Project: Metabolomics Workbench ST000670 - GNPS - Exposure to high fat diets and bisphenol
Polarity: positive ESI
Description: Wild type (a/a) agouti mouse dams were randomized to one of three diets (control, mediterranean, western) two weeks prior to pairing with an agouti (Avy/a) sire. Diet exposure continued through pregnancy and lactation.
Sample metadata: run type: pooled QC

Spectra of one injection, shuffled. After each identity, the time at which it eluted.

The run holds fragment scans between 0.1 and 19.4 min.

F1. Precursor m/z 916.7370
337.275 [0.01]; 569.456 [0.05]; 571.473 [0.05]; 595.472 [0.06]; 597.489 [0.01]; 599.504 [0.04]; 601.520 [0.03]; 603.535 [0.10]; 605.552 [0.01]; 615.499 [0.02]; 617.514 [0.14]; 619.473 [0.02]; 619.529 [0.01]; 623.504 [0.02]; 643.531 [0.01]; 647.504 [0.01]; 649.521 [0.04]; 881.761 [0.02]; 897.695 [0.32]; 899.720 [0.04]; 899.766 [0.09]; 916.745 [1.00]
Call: triacylglycerol; TG 56:10; C59H94O6; [M+NH4]+. Eluted at 9.8 min.
Annotated peaks: 916.745 precursor; 649.521 C43H69O4+; 643.531 C41H71O5+; 623.504 C41H67O4+; 619.529 C39H71O5+; 619.473 C41H63O4+; 617.514 C39H69O5+; 615.499 C39H67O5+; 603.535 C39H71O4+; 601.520 C39H69O4+; 599.504 C39H67O4+; 595.472 C39H63O4+; 571.473 C37H63O4+; 569.456 C37H61O4+

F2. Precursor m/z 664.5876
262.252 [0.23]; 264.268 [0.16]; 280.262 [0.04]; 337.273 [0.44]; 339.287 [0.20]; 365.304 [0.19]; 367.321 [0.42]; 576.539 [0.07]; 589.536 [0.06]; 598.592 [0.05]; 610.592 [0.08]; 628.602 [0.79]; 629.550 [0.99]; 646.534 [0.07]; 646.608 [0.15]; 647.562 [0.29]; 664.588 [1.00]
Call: Ion formula C41H78NO5+; adduct and structure open. Class: Glycerolipids. Eluted at 8.2 min.
Annotated peaks: 664.588 precursor; 647.562 C41H75O5+ (NH3 lost); 629.550 C41H73O4+ (H2O + NH3 lost); 576.539 C37H70NO3+ (C4H8O2 lost); 367.321 C23H43O3+; 365.304 C23H41O3+; 337.273 C21H37O3+; 264.268 C18H34N+; 262.252 C18H32N+

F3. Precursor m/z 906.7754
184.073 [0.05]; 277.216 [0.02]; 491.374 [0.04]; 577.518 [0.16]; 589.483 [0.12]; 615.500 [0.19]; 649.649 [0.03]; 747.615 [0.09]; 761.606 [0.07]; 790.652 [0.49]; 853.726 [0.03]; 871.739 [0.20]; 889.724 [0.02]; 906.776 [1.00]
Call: Ion formula C55H104NO8+; adduct and structure open. Class: Glycerolipids. Eluted at 8.9 min.
Annotated peaks: 906.776 precursor; 871.739 C55H99O7+ (H2O + NH3 lost); 853.726 C55H97O6+ (2 H2O + NH3 lost); 790.652 C48H88NO7+ (C7H16O lost); 747.615 C46H83O7+ (C9H21NO lost); 649.649 C43H85O3+; 589.483 C37H65O5+; 577.518 C37H69O4+; 491.374 C30H51O5+; 277.216 C18H29O2+

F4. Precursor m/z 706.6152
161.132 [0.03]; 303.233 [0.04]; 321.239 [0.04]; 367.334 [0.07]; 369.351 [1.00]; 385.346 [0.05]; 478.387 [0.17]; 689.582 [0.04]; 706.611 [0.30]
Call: Lipid CE 20:4;O (C47H76O3, [M+NH4]+); chains and positions are not fixed. Eluted at 9.9 min.
Annotated peaks: 706.611 precursor; 385.346 C27H45O+; 369.351 C27H45+; 367.334 C27H43+

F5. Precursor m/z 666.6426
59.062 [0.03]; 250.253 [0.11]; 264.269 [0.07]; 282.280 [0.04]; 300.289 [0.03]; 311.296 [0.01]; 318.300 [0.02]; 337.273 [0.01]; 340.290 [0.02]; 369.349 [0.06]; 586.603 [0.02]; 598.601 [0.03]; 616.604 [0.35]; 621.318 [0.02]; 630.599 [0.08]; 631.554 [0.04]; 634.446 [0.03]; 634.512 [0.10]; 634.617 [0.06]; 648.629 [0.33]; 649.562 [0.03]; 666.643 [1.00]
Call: Ion formula probably C42H84NO4+. Eluted at 8.3 min.
Annotated peaks: 666.643 precursor; 648.629 C42H82NO3+ (H2O lost); 634.617 C41H80NO3+ (CH4O lost); 630.599 C42H78O3+•; 616.604 C41H78NO2+ (CH6O2 lost); 337.273 C21H37O3+; 318.300 C18H40NO3+; 300.289 C18H38NO2+; 282.280 C18H36NO+; 264.269 C18H34N+; 250.253 C17H32N+

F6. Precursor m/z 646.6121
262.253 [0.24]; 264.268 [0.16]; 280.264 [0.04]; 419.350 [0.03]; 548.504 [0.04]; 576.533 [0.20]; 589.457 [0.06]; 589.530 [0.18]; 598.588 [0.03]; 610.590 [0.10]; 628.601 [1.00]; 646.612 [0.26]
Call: C42H80NO3+; most likely C42H79NO3 as [M+H]+. No structure assigned. Class: Sphingolipids. Eluted at 8.2 min.
Annotated peaks: 646.612 precursor; 628.601 C42H78NO2+ (H2O lost); 610.590 C42H76NO+ (2 H2O lost); 576.533 C37H70NO3+ (C5H10 lost); 264.268 C18H34N+; 262.253 C18H32N+

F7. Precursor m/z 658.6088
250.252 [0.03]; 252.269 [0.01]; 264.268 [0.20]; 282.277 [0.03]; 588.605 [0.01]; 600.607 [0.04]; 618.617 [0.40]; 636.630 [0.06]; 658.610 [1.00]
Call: C41H81NNaO3+; most likely C41H81NO3 as [M+Na]+. No structure assigned. Class: Sphingolipids. Eluted at 8.8 min.
Annotated peaks: 658.610 precursor; 264.268 C18H34N+; 250.252 C17H32N+

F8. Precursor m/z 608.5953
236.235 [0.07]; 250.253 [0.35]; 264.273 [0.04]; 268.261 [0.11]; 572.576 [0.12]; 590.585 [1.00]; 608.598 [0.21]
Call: C39H78NO3+; most likely C39H77NO3 as [M+H]+. No structure assigned. Class: Sphingolipids. Eluted at 8.3 min.
Annotated peaks: 608.598 precursor; 590.585 C39H76NO2+ (H2O lost); 572.576 C39H74NO+ (2 H2O lost); 250.253 C17H32N+

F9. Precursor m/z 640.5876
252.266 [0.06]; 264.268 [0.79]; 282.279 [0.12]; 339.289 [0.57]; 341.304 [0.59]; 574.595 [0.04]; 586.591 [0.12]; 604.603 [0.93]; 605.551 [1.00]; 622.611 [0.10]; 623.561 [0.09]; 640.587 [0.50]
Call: Ion formula C39H78NO5+; adduct and structure open. Class: Glycerolipids. Eluted at 8.5 min.
Annotated peaks: 640.587 precursor; 623.561 C39H75O5+ (NH3 lost); 605.551 C39H73O4+ (H2O + NH3 lost); 341.304 C21H41O3+; 339.289 C21H39O3+; 282.279 C18H36NO+; 264.268 C18H34N+

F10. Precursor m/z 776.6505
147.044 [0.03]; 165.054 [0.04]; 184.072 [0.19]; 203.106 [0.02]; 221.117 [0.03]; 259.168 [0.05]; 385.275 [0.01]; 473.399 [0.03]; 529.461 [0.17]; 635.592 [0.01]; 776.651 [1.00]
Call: ether phosphatidylcholine; PC O-36:0; C44H90NO7P; [M+H]+. Eluted at 8.4 min.
Annotated peaks: 776.651 precursor; 259.168 C17H23O2+; 221.117 C13H17O3+; 203.106 C13H15O2+; 184.072 C5H15NO4P+; 165.054 C9H9O3+; 147.044 C9H7O2+

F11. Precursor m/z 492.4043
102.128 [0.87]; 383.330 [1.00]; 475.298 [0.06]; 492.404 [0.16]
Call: Ion formula C30H54NO4+; adduct and structure open. Eluted at 9.2 min.
Annotated peaks: 492.404 precursor; 383.330 C27H43O+ (C3H11NO3 lost)

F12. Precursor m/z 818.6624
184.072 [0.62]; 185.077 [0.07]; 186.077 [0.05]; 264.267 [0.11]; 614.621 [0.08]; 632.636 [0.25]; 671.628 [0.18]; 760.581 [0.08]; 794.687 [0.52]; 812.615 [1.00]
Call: Lipid: PC 38:0 (C46H92NO8P, [M+H]+). Eluted at 8.5 min.
Annotated peaks: 760.581 C42H83NO8P+ (C4H10 lost); 632.636 C42H82NO2+ (C4H11O6P lost); 614.621 C42H80NO+; 264.267 C18H34N+; 184.072 C5H15NO4P+

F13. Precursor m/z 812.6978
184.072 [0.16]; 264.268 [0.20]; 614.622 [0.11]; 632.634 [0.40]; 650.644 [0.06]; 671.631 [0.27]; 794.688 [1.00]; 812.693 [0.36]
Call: C48H94NO8+; most likely C48H93NO8 as [M+H]+. No structure assigned. Class: Sphingolipids. Eluted at 8.5 min.
Annotated peaks: 812.693 precursor; 794.688 C48H92NO7+ (H2O lost); 671.631 C45H83O3+ (C3H11NO5 lost); 650.644 C42H84NO3+ (C6H10O5 lost); 632.634 C42H82NO2+ (C6H12O6 lost); 614.622 C42H80NO+ (C6H14O7 lost); 264.268 C18H34N+; 184.072 C9H12O4+•

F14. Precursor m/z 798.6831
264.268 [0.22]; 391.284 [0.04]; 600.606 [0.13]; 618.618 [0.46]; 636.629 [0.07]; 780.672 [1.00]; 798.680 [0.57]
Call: C47H92NO8+; most likely C47H91NO8 as [M+H]+. No structure assigned. Class: Sphingolipids. Eluted at 8.2 min.
Annotated peaks: 798.680 precursor; 780.672 C47H90NO7+ (H2O lost); 636.629 C41H82NO3+ (C6H10O5 lost); 618.618 C41H80NO2+ (C6H12O6 lost); 600.606 C41H78NO+ (C6H14O7 lost); 391.284 C24H39O4+; 264.268 C18H34N+

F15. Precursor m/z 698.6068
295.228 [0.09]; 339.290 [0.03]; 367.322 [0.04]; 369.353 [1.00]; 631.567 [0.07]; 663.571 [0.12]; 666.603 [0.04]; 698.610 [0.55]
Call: Ion formula C45H80NO4+; adduct and structure open. Class: Steroids and steroid derivatives. Eluted at 8.6 min.
Annotated peaks: 698.610 precursor; 663.571 C45H75O3+ (H2O + NH3 lost); 631.567 C41H75O4+ (C4H5N lost); 369.353 C27H45+; 367.322 C23H43O3+; 295.228 C18H31O3+

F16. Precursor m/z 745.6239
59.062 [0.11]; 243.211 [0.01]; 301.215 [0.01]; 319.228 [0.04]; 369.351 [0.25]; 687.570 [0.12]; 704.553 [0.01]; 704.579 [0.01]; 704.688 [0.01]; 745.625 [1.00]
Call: Ion formula C49H81N2O3+; adduct and structure open. Another ion of the same compound would help confirm this. Eluted at 9.5 min.
Annotated peaks: 745.625 precursor; 687.570 C47H75O3+ (C2H6N2 lost); 369.351 C27H45+; 319.228 C20H31O3+

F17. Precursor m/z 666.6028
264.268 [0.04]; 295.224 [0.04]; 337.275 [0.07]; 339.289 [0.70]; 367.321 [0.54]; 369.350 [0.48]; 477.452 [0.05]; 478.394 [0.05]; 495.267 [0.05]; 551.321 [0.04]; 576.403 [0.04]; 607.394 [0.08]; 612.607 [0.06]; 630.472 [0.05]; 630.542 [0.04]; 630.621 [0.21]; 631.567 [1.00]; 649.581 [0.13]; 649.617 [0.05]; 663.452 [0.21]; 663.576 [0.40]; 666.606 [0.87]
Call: Ion formula C41H80NO5+; adduct and structure open. Class: Glycerolipids. Eluted at 8.6 min.
Annotated peaks: 666.606 precursor; 649.581 C41H77O5+ (NH3 lost); 631.567 C41H75O4+ (H2O + NH3 lost); 367.321 C23H43O3+; 339.289 C21H39O3+; 337.275 C21H37O3+; 264.268 C18H34N+

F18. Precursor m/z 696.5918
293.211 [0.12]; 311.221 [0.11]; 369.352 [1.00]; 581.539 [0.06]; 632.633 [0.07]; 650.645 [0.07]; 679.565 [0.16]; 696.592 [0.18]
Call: C45H78NO4+; most likely C45H74O4 as [M+NH4]+. No structure assigned. Class: Steroids and steroid derivatives. Eluted at 8.7 min.
Annotated peaks: 696.592 precursor; 679.565 C45H75O4+ (NH3 lost); 369.352 C27H45+; 311.221 C18H31O4+; 293.211 C18H29O3+

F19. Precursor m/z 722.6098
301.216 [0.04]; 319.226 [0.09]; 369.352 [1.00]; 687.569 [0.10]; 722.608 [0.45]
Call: Ion formula C47H80NO4+; adduct and structure open. Class: Steroids and steroid derivatives. Eluted at 8.5 min.
Annotated peaks: 722.608 precursor; 687.569 C47H75O3+ (H2O + NH3 lost); 369.352 C27H45+; 319.226 C20H31O3+; 301.216 C20H29O2+
